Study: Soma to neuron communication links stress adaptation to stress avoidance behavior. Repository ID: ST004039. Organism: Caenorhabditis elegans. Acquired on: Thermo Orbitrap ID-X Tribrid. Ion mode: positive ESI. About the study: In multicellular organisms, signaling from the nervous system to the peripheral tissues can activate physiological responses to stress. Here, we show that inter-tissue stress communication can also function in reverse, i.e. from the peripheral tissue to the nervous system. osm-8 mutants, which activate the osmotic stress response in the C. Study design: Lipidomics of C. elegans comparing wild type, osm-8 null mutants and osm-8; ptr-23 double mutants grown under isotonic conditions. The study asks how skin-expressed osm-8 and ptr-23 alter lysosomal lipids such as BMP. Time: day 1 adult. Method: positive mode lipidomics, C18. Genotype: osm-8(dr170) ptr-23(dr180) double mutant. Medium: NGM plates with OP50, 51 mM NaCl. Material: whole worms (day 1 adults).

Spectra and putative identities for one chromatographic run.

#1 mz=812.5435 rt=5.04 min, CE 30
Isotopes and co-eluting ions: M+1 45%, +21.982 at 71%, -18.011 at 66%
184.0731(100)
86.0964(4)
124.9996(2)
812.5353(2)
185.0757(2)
Assigned ions: 184.0731 C5H15NO4P+, 86.0964 C5H12N+. The ion is C44H79NO10P+.

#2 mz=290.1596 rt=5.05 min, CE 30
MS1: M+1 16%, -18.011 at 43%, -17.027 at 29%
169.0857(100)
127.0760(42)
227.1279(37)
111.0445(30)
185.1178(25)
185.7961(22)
Fragments: 227.1279 C12H19O4+, 169.0857 C9H13O3+, 127.0760 C7H11O2+. C13H24NO6+; most likely C13H20O6 as [M+NH4]+. No structure assigned.

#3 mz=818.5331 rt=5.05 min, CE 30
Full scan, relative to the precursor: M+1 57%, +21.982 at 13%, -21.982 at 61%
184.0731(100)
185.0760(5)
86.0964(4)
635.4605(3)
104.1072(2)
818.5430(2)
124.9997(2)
[M+H]+ of PC 38:8;O, C46H76NO9P.

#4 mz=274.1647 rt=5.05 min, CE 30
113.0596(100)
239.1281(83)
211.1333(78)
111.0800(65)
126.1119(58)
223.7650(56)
Fragment formulas: 239.1281 C13H19O4+, 211.1333 C12H19O3+, 113.0596 C6H9O2+, 111.0800 C7H11O+. C13H24NO5+; most likely C13H20O5 as [M+NH4]+. No structure assigned.

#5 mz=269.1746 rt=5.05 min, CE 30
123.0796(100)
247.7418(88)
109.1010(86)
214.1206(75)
Fragment formulas: 123.0796 C8H11O+, 109.1010 C8H13+. The ion is C15H25O4+.

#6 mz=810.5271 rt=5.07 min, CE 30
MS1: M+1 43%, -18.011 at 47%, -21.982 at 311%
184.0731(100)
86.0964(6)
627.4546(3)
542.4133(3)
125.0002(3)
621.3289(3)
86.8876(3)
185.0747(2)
The ion is C42H78NNaO10P+. Class: Glycerophospholipids. Another ion of the same compound would help confirm this.

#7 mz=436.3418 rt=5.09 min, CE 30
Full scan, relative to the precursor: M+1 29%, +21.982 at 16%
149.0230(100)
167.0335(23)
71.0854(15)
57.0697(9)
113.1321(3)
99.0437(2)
Peaks explained: 167.0335 C8H7O4+, 149.0230 C8H5O3+. C26H46NO4+; most likely C26H42O4 as [M+NH4]+. No structure assigned. Class: Benzene and substituted derivatives.

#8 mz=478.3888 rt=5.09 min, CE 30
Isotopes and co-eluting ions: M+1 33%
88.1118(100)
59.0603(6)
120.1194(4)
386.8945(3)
The ion is C29H52NO4+. Class: Steroids and steroid derivatives.

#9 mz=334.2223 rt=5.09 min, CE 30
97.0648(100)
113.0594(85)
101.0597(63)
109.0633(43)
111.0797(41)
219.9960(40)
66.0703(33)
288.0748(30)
Fragment formulas: 113.0594 C6H9O2+, 111.0797 C7H11O+, 101.0597 C5H9O2+, 97.0648 C6H9O+. The ion is C16H32NO6+.

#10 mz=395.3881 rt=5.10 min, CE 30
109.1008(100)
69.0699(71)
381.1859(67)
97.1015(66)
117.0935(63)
Assigned ions: 109.1008 C8H13+, 97.1015 C7H13+, 69.0699 C5H9+. The ion is C26H51O2+.
Candidates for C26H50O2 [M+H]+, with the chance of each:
  CCCCC=CCCCCOC(=O)CCCCCCCCCCCCCCC (in silico) 7%
  6-methylheptyl (Z)-octadec-9-enoate, CCCCCCCCC=CCCCCCCCC(=O)OCCCCCC(C)C 6%
  [(Z)-octadec-9-enyl] octanoate, CCCCCCCCC=CCCCCCCCCOC(=O)CCCCCCC 4%
  CCCCCCCCC=CCCCCCCCC(=O)OCCC(CC)C(C)C (in silico) 3%
  something else 80%

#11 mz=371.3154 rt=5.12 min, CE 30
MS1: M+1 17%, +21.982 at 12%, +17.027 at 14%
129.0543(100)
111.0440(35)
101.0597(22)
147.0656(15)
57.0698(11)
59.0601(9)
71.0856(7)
Fragment formulas: 147.0656 C6H11O4+, 129.0543 C6H9O3+, 111.0440 C6H7O2+, 101.0597 C5H9O2+. Level 2: Di(2-ethylhexyl) adipate | C22H42O4 | [M+H]+ | CCCCC(CC)COC(=O)CCCCC(=O)OCC(CC)CCCC

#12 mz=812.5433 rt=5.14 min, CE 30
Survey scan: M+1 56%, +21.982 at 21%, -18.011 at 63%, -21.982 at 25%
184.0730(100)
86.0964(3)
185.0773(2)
The ion is C44H79NO10P+. Class: Glycerophospholipids.

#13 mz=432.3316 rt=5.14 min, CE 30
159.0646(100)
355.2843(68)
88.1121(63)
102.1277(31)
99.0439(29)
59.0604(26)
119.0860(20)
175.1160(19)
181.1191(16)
Assigned ions: 355.2843 C21H39O4+, 159.0646 C7H11O4+. The ion is C23H46NO6+.

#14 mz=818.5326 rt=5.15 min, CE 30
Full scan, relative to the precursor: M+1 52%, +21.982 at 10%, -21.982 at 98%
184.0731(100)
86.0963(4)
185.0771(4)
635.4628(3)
Fragments: 184.0731 C5H15NO4P+, 86.0963 C5H12N+. [M+H]+ of PC 38:8;O, C46H76NO9P.

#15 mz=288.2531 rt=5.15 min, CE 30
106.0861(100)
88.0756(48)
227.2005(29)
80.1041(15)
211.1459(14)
Lauryl diethanolamide, CCCCCCCCCCCC(=O)N(CCO)CCO or a close isomer (C16H33NO3, [M+H]+).
Candidates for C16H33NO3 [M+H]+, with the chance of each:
  Lauryl diethanolamide, CCCCCCCCCCCC(=O)N(CCO)CCO 16%
  something else 84%

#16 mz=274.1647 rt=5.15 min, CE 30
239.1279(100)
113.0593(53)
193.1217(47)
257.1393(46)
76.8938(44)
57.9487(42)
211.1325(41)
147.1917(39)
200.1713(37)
Fragment formulas: 239.1279 C13H19O4+, 211.1325 C12H19O3+, 193.1217 C12H17O2+, 113.0593 C6H9O2+. The ion is C13H24NO5+.

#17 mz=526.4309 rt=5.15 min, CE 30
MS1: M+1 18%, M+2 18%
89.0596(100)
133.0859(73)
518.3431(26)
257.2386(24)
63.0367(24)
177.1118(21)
C27H60NO8+; most likely C27H56O8 as [M+NH4]+. No structure assigned. Class: Organooxygen compounds.
Candidates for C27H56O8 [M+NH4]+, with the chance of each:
  CCCCCCCCCCCCCOCCOCCOCCOCCOCCOCCOCCO 19%
  CCCCCCCCCCCC(C)OCCOCCOCCOCCOCCOCCOCCO (in silico) 10%
  something else 71%

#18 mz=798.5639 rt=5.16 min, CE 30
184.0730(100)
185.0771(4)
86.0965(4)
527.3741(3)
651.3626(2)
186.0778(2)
Peaks explained: 184.0730 C5H15NO4P+, 86.0965 C5H12N+. [M+H]+ of PC 36:4;O, C44H80NO9P.

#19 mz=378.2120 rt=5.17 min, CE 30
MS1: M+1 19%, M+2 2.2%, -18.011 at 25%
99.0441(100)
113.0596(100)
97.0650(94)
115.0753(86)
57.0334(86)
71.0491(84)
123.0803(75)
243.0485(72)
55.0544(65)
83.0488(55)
C17H32NO8+; most likely C17H28O8 as [M+NH4]+. No structure assigned.
Candidates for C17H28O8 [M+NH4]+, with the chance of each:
  C(OCC(COCC1CO1)(COCC1CO1)COCC1CO1)C1CO1 28%
  CCC(=O)OCC(COC(=O)CC)(COC(=O)CC)COC(=O)CC 5%
  something else 67%

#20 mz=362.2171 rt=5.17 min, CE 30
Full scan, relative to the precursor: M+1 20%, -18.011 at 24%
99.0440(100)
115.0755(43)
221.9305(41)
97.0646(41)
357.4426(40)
Fragment formulas: 115.0755 C6H11O2+, 99.0440 C5H7O2+, 97.0646 C6H9O+. The ion is C17H32NO7+.
Candidates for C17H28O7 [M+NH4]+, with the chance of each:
  [6-oxo-6-(2-prop-2-enoyloxyethoxy)hexyl] 6-hydroxyhexanoate, C=CC(=O)OCCOC(=O)CCCCCOC(=O)CCCCCO 35%
  something else 65%
